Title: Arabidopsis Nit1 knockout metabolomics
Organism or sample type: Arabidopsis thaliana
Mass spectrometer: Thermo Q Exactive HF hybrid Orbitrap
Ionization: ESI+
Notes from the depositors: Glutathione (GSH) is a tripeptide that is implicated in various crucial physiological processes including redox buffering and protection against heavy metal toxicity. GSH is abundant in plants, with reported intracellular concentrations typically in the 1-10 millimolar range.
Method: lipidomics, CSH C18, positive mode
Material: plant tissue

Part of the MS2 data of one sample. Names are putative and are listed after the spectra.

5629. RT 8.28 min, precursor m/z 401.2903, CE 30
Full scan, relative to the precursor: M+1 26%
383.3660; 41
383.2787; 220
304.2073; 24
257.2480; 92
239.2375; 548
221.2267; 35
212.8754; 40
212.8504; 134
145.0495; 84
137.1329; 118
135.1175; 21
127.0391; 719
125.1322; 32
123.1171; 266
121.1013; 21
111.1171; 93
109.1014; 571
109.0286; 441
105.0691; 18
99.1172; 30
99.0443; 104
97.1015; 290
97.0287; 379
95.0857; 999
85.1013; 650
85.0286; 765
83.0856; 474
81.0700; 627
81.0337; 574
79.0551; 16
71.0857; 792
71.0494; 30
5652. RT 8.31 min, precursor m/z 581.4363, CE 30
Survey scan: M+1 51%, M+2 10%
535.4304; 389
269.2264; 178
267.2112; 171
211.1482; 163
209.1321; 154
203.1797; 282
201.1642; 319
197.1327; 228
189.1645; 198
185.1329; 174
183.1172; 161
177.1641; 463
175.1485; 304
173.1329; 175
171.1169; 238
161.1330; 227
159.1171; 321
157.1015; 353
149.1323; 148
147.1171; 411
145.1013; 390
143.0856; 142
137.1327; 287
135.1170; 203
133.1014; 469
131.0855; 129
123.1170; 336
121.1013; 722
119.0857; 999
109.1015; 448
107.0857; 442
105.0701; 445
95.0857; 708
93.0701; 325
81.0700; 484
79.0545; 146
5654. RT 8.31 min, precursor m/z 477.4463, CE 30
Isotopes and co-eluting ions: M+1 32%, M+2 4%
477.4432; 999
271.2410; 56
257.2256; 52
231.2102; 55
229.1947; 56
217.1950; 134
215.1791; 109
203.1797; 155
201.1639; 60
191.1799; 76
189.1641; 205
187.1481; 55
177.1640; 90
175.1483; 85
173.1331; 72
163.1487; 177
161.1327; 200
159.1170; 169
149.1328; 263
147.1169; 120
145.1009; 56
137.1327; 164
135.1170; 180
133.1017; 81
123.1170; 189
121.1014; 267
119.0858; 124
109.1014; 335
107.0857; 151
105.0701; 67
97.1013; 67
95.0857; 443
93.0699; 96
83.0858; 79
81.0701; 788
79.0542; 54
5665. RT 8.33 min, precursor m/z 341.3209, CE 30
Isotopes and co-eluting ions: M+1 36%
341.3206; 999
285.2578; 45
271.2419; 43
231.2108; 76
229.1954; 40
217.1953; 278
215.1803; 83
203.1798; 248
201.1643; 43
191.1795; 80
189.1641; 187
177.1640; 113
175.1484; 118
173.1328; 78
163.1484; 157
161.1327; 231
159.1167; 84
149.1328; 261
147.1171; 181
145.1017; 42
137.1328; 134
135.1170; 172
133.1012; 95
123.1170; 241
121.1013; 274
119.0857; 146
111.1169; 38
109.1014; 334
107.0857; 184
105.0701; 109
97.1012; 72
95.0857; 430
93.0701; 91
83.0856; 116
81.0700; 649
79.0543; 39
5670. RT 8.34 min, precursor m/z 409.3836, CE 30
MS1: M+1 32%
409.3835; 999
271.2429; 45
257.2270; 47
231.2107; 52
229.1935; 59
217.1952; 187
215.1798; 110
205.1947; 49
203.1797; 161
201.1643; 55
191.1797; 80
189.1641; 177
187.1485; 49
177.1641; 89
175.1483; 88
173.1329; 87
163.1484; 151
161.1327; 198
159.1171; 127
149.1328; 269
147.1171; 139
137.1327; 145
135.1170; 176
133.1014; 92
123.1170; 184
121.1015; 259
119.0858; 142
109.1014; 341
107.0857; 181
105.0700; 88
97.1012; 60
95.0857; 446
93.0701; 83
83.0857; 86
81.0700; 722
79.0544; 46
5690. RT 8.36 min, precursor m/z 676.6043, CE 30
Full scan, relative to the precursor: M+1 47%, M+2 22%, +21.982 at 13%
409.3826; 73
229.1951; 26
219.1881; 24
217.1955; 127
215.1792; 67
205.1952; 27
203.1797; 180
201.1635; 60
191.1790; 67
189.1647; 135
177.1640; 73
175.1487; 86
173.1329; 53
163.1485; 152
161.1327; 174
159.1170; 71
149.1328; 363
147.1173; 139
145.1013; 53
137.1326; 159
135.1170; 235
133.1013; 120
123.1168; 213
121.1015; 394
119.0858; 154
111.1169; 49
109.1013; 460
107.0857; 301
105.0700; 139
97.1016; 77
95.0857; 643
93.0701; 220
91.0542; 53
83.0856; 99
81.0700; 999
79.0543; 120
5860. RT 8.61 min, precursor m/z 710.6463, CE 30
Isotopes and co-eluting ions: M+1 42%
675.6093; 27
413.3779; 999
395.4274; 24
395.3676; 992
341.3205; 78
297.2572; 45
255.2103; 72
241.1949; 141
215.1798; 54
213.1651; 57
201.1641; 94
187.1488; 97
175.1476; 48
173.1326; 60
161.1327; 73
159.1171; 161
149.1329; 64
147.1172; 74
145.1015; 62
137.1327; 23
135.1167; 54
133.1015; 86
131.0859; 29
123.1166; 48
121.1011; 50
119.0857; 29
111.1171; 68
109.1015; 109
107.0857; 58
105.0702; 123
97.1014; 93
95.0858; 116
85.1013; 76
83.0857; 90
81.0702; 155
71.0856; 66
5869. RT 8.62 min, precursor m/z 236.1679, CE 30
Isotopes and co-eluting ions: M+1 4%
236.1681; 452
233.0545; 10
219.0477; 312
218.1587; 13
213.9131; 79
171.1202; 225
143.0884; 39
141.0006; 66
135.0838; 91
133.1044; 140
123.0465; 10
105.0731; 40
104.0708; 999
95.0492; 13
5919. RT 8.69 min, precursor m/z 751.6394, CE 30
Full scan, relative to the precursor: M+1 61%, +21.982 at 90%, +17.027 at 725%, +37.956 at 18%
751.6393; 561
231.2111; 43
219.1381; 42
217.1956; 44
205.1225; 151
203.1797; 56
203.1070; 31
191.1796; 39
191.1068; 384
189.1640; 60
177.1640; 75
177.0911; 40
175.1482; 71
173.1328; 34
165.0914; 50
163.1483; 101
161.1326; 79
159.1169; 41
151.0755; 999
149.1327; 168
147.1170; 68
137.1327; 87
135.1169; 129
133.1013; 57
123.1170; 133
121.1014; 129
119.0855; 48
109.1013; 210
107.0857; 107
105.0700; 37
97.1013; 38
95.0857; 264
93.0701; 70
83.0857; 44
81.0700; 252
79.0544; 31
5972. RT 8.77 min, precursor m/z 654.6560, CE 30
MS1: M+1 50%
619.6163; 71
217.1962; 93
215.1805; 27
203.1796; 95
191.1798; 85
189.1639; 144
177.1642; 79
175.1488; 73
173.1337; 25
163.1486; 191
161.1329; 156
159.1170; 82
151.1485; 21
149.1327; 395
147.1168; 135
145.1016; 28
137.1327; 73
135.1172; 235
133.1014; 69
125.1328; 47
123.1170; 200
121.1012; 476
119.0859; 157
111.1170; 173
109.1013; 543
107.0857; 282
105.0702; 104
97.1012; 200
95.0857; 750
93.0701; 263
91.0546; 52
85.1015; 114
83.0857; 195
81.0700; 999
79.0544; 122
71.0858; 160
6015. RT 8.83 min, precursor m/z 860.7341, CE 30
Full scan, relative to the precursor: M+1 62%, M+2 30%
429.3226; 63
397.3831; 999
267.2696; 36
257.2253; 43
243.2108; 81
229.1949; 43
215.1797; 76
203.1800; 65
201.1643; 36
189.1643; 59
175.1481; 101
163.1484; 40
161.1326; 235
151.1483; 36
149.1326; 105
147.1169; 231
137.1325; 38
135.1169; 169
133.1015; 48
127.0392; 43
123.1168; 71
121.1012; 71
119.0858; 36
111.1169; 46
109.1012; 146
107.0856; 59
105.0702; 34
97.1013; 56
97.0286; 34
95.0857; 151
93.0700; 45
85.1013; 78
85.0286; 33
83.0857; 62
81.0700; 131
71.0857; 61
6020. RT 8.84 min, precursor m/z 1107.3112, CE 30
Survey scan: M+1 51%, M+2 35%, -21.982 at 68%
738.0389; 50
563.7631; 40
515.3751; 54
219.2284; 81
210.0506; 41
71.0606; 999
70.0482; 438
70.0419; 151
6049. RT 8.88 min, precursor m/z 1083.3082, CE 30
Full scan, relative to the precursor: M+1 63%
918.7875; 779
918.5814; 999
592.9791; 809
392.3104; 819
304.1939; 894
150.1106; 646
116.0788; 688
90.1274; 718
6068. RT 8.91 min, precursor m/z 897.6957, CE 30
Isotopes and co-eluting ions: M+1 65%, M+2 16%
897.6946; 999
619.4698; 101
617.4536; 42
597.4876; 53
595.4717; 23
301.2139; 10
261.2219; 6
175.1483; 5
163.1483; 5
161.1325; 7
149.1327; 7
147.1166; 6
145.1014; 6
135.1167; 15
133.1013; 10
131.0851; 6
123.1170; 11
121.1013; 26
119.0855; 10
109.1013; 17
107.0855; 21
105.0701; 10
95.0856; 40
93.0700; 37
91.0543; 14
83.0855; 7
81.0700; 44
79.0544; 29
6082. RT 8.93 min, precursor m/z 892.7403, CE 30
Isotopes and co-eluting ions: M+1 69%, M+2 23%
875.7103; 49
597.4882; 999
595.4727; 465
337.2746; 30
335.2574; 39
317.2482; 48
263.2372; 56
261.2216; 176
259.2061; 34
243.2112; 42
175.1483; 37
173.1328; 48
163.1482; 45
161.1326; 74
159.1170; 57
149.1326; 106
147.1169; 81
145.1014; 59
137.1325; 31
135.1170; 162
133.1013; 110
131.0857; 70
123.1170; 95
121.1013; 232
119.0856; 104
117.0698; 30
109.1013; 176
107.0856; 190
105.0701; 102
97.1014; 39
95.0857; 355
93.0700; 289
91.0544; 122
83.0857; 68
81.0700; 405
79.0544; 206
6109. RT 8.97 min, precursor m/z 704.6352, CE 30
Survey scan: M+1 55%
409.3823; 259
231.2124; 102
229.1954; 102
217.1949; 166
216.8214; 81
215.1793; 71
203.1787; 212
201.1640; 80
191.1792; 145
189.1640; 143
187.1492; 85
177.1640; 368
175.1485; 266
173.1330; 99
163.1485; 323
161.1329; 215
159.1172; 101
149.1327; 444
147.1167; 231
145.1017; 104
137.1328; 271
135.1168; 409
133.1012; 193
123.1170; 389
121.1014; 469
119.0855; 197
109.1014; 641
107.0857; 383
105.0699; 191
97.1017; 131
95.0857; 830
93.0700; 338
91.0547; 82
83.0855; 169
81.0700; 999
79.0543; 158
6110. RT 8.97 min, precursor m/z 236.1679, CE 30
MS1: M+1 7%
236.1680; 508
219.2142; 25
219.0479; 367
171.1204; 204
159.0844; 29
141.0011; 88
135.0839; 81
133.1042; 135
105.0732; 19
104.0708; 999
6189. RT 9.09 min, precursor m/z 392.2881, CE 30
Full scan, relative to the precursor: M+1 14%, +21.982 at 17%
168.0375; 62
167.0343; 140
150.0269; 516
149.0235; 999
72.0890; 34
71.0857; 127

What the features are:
5629 (401.2903): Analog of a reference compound (CCCCCCCCCCCCCCCC(=O)OCC(O)c1oc(O)c(O)c1O); mass difference -13.9793, +H2 -O. Formula C22H40O6, [M+H]+. The link is tentative.
Annotated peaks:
  71.0494 = C4H7O+
  71.0857 = C5H11+
  81.0337 = C5H5O+
  81.0700 = C6H9+
  83.0856 = C6H11+
  85.0286 = C4H5O2+
  85.1013 = C6H13+
  95.0857 = C7H11+
  97.0287 = C5H5O2+
  97.1015 = C7H13+
  99.0443 = C5H7O2+
  99.1172 = C7H15+
  105.0691 = C8H9+
  109.1014 = C8H13+
  111.1171 = C8H15+
  123.1171 = C9H15+
  125.1322 = C9H17+
  127.0391 = C6H7O3+
  137.1329 = C10H17+
  145.0495 = C6H9O4+
  221.2267 = C16H29+
  239.2375 = C16H31O+
  257.2480 = C16H33O2+
5652 (581.4363): Best ion formula, uncertain: C41H57O2+.
Annotated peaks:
  79.0545 = C6H7+
  81.0700 = C6H9+
  93.0701 = C7H9+
  95.0857 = C7H11+
  105.0701 = C8H9+
  107.0857 = C8H11+
  109.1015 = C8H13+
  119.0857 = C9H11+
  123.1170 = C9H15+
  131.0855 = C10H11+
  133.1014 = C10H13+
  135.1170 = C10H15+
  137.1327 = C10H17+
  143.0856 = C11H11+
  145.1013 = C11H13+
  147.1171 = C11H15+
  149.1323 = C11H17+
  157.1015 = C12H13+
  159.1171 = C12H15+
  161.1330 = C12H17+
  171.1169 = C13H15+
  173.1329 = C13H17+
  175.1485 = C13H19+
  177.1641 = C13H21+
  183.1172 = C14H15+
  185.1329 = C14H17+
  189.1645 = C14H21+
  197.1327 = C15H17+
  201.1642 = C15H21+
  203.1797 = C15H23+
  209.1321 = C16H17+
  211.1482 = C16H19+
  267.2112 = C20H27+
  269.2264 = C20H29+
  535.4304 = C40H55+
5654 (477.4463): Unknown.
5665 (341.3209): Ion formula C25H41+; adduct and structure open.
Annotated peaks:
  79.0543 = C6H7+
  81.0700 = C6H9+
  83.0856 = C6H11+
  93.0701 = C7H9+
  95.0857 = C7H11+
  97.1012 = C7H13+
  105.0701 = C8H9+
  107.0857 = C8H11+
  109.1014 = C8H13+
  111.1169 = C8H15+
  119.0857 = C9H11+
  123.1170 = C9H15+
  133.1012 = C10H13+
  135.1170 = C10H15+
  137.1328 = C10H17+
  145.1017 = C11H13+
  147.1171 = C11H15+
  149.1328 = C11H17+
  159.1167 = C12H15+
  161.1327 = C12H17+
  163.1484 = C12H19+
  173.1328 = C13H17+
  175.1484 = C13H19+
  177.1640 = C13H21+
  189.1641 = C14H21+
  191.1795 = C14H23+
  201.1643 = C15H21+
  203.1798 = C15H23+
  215.1803 = C16H23+
  217.1953 = C16H25+
  229.1954 = C17H25+
  231.2108 = C17H27+
  271.2419 = C20H31+
  285.2578 = C21H33+
  341.3206 = C25H41+ precursor
5670 (409.3836): Ion formula C30H49+; adduct and structure open.
Annotated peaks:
  79.0544 = C6H7+
  81.0700 = C6H9+
  83.0857 = C6H11+
  93.0701 = C7H9+
  95.0857 = C7H11+
  97.1012 = C7H13+
  105.0700 = C8H9+
  107.0857 = C8H11+
  109.1014 = C8H13+
  119.0858 = C9H11+
  123.1170 = C9H15+
  133.1014 = C10H13+
  135.1170 = C10H15+
  137.1327 = C10H17+
  147.1171 = C11H15+
  149.1328 = C11H17+
  159.1171 = C12H15+
  161.1327 = C12H17+
  163.1484 = C12H19+
  173.1329 = C13H17+
  175.1483 = C13H19+
  177.1641 = C13H21+
  187.1485 = C14H19+
  189.1641 = C14H21+
  191.1797 = C14H23+
  201.1643 = C15H21+
  203.1797 = C15H23+
  205.1947 = C15H25+
  215.1798 = C16H23+
  217.1952 = C16H25+
  231.2107 = C17H27+
  257.2270 = C19H29+
  271.2429 = C20H31+
  409.3835 = C30H49+ precursor
5690 (676.6043): C46H78NO2+; most likely C46H74O2 as [M+NH4]+. No structure assigned.
Annotated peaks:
  79.0543 = C6H7+
  81.0700 = C6H9+
  83.0856 = C6H11+
  91.0542 = C7H7+
  93.0701 = C7H9+
  95.0857 = C7H11+
  97.1016 = C7H13+
  105.0700 = C8H9+
  107.0857 = C8H11+
  109.1013 = C8H13+
  111.1169 = C8H15+
  119.0858 = C9H11+
  123.1168 = C9H15+
  133.1013 = C10H13+
  135.1170 = C10H15+
  137.1326 = C10H17+
  145.1013 = C11H13+
  147.1173 = C11H15+
  149.1328 = C11H17+
  159.1170 = C12H15+
  161.1327 = C12H17+
  163.1485 = C12H19+
  173.1329 = C13H17+
  175.1487 = C13H19+
  177.1640 = C13H21+
  189.1647 = C14H21+
  191.1790 = C14H23+
  201.1635 = C15H21+
  203.1797 = C15H23+
  215.1792 = C16H23+
  217.1955 = C16H25+
  409.3826 = C30H49+
5860 (710.6463): C47H84NO3+; most likely C47H80O3 as [M+NH4]+. No structure assigned. Likely class: Steroids and steroid derivatives.
Annotated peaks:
  71.0856 = C5H11+
  81.0702 = C6H9+
  83.0857 = C6H11+
  85.1013 = C6H13+
  95.0858 = C7H11+
  97.1014 = C7H13+
  105.0702 = C8H9+
  107.0857 = C8H11+
  109.1015 = C8H13+
  111.1171 = C8H15+
  123.1166 = C9H15+
  133.1015 = C10H13+
  135.1167 = C10H15+
  145.1015 = C11H13+
  147.1172 = C11H15+
  149.1329 = C11H17+
  159.1171 = C12H15+
  161.1327 = C12H17+
  173.1326 = C13H17+
  175.1476 = C13H19+
  187.1488 = C14H19+
  201.1641 = C15H21+
  215.1798 = C16H23+
  241.1949 = C18H25+
  255.2103 = C19H27+
  297.2572 = C22H33+
  341.3205 = C25H41+
  395.3676 = C29H47+
  413.3779 = C29H49O+
5869 (236.1679): Unassigned.
5919 (751.6394): Best ion formula, uncertain: C53H83O2+. Likely class: Prenol lipids.
Possible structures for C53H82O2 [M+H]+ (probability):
  plastochromanol 8, CC(C)=CCCC(C)=CCCC(C)=CCCC(C)=CCCC(C)=CCCC(C)=CCCC(C)=CCCC(C)=CCCC1(C)CCc2cc(O)c(C)c(C)c2O1 0.08
  plastoquinol-9, CC(C)=CCCC(C)=CCCC(C)=CCCC(C)=CCCC(C)=CCCC(C)=CCCC(C)=CCCC(C)=CCCC(C)=CCc1cc(O)c(C)c(C)c1O 0.08
  none of these 0.84
Annotated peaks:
  81.0700 = C6H9+
  83.0857 = C6H11+
  93.0701 = C7H9+
  95.0857 = C7H11+
  107.0857 = C8H11+
  109.1013 = C8H13+
  119.0855 = C9H11+
  123.1170 = C9H15+
  133.1013 = C10H13+
  135.1169 = C10H15+
  137.1327 = C10H17+
  147.1170 = C11H15+
  149.1327 = C11H17+
  151.0755 = C9H11O2+
  159.1169 = C12H15+
  161.1326 = C12H17+
  163.1483 = C12H19+
  165.0914 = C10H13O2+
  175.1482 = C13H19+
  177.1640 = C13H21+
  189.1640 = C14H21+
  191.1068 = C12H15O2+
  203.1797 = C15H23+
  205.1225 = C13H17O2+
  217.1956 = C16H25+
  219.1381 = C14H19O2+
  231.2111 = C17H27+
  751.6393 = C53H83O2+ precursor
5972 (654.6560): Best ion formula, uncertain: C45H84NO+.
Possible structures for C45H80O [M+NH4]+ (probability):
  CC(=CCO)CCC=C(C)CCC=C(C)CCC=C(C)CCC=C(C)CCC=C(C)CCCC(C)CCCC(C)CCCC(C)C 0.14
  CCCCCCCCC=CCCCCCCCCCC(C)CCCC(C)C1CCC2C3CC=C4CC(O)CCC4(C)C3CCC12C 0.12
  none of these 0.74
Annotated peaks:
  71.0858 = C5H11+
  79.0544 = C6H7+
  81.0700 = C6H9+
  83.0857 = C6H11+
  85.1015 = C6H13+
  91.0546 = C7H7+
  93.0701 = C7H9+
  95.0857 = C7H11+
  97.1012 = C7H13+
  105.0702 = C8H9+
  107.0857 = C8H11+
  109.1013 = C8H13+
  111.1170 = C8H15+
  119.0859 = C9H11+
  123.1170 = C9H15+
  125.1328 = C9H17+
  133.1014 = C10H13+
  135.1172 = C10H15+
  137.1327 = C10H17+
  147.1168 = C11H15+
  149.1327 = C11H17+
  159.1170 = C12H15+
  161.1329 = C12H17+
  163.1486 = C12H19+
  175.1488 = C13H19+
  177.1642 = C13H21+
  189.1639 = C14H21+
  191.1798 = C14H23+
  203.1796 = C15H23+
  217.1962 = C16H25+
6015 (860.7341): [M+NH4]+ of C53H94O7: CCCCCCCCCCCCCCCCCC(=O)OCC1OC(OC2CCC3(C)C(=CCC4C3CCC3(C)C(C(C)CCC(CC)C(C)C)CCC43)C2)C(O)C(O)C1O, or an isomer much like it. Likely class: Steroids and steroid derivatives.
Annotated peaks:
  71.0857 = C5H11+
  81.0700 = C6H9+
  83.0857 = C6H11+
  85.1013 = C6H13+
  93.0700 = C7H9+
  95.0857 = C7H11+
  97.1013 = C7H13+
  107.0856 = C8H11+
  109.1012 = C8H13+
  111.1169 = C8H15+
  123.1168 = C9H15+
  127.0392 = C6H7O3+
  133.1015 = C10H13+
  135.1169 = C10H15+
  147.1169 = C11H15+
  149.1326 = C11H17+
  161.1326 = C12H17+
  175.1481 = C13H19+
  189.1643 = C14H21+
  203.1800 = C15H23+
  215.1797 = C16H23+
  229.1949 = C17H25+
  243.2108 = C18H27+
  397.3831 = C29H49+
  429.3226 = C24H45O6+
6020 (1107.3112): No confident match or formula.
6049 (1083.3082): Not annotated.
6068 (897.6957): C57H94NaO6+; most likely C57H94O6 as [M+Na]+. No structure assigned. Likely class: Glycerolipids.
Annotated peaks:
  79.0544 = C6H7+
  81.0700 = C6H9+
  83.0855 = C6H11+
  91.0543 = C7H7+
  93.0700 = C7H9+
  95.0856 = C7H11+
  105.0701 = C8H9+
  107.0855 = C8H11+
  109.1013 = C8H13+
  119.0855 = C9H11+
  123.1170 = C9H15+
  131.0851 = C10H11+
  133.1013 = C10H13+
  135.1167 = C10H15+
  145.1014 = C11H13+
  147.1166 = C11H15+
  149.1327 = C11H17+
  161.1325 = C12H17+
  163.1483 = C12H19+
  175.1483 = C13H19+
  261.2219 = C18H29O+
  301.2139 = C18H30NaO2+
  617.4536 = C39H62NaO4+
  619.4698 = C39H64NaO4+
  897.6946 = C57H94NaO6+ precursor
6082 (892.7403): Lipid: TG 54:8 (C57H94O6, [M+NH4]+).
Annotated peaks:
  79.0544 = C6H7+
  81.0700 = C6H9+
  83.0857 = C6H11+
  91.0544 = C7H7+
  93.0700 = C7H9+
  95.0857 = C7H11+
  105.0701 = C8H9+
  107.0856 = C8H11+
  109.1013 = C8H13+
  119.0856 = C9H11+
  123.1170 = C9H15+
  131.0857 = C10H11+
  133.1013 = C10H13+
  135.1170 = C10H15+
  145.1014 = C11H13+
  147.1169 = C11H15+
  149.1326 = C11H17+
  159.1170 = C12H15+
  161.1326 = C12H17+
  163.1482 = C12H19+
  173.1328 = C13H17+
  243.2112 = C18H27+
  261.2216 = C18H29O+
  263.2372 = C18H31O+
  317.2482 = C21H33O2+
  595.4727 = C39H63O4+
  597.4882 = C39H65O4+
6109 (704.6352): C48H82NO2+; most likely C48H78O2 as [M+NH4]+. No structure assigned.
Possible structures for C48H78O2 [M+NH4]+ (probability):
  CCC=CCC=CCC=CCCCCCCCC(=O)OC1CCC23CC24CCC2(C)C(C(C)CCC=C(C)C)CCC2(C)C4CCC3C1(C)C 0.10
  C=C(C)C1CCC2(C)CCC3(C)C(CCC4C5(C)CCC(OC(=O)CCCCCCCC=CCC=CCC=CCC)C(C)(C)C5CCC43C)C12 0.10
  CCC=CCC=CCC=CCCCCCCCC(=O)OC1CCC2(C)C3=C(CCC2C1(C)C)C1(C)CCC(C(C)CCC=C(C)C)C1(C)CC3 0.08
  none of these 0.72
Annotated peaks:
  79.0543 = C6H7+
  81.0700 = C6H9+
  83.0855 = C6H11+
  91.0547 = C7H7+
  93.0700 = C7H9+
  95.0857 = C7H11+
  97.1017 = C7H13+
  105.0699 = C8H9+
  107.0857 = C8H11+
  109.1014 = C8H13+
  119.0855 = C9H11+
  123.1170 = C9H15+
  133.1012 = C10H13+
  135.1168 = C10H15+
  137.1328 = C10H17+
  145.1017 = C11H13+
  147.1167 = C11H15+
  149.1327 = C11H17+
  159.1172 = C12H15+
  161.1329 = C12H17+
  163.1485 = C12H19+
  173.1330 = C13H17+
  175.1485 = C13H19+
  177.1640 = C13H21+
  187.1492 = C14H19+
  189.1640 = C14H21+
  191.1792 = C14H23+
  201.1640 = C15H21+
  203.1787 = C15H23+
  215.1793 = C16H23+
  217.1949 = C16H25+
  229.1954 = C17H25+
  409.3823 = C30H49+
6110 (236.1679): Not annotated.
6189 (392.2881): No confident match or formula.
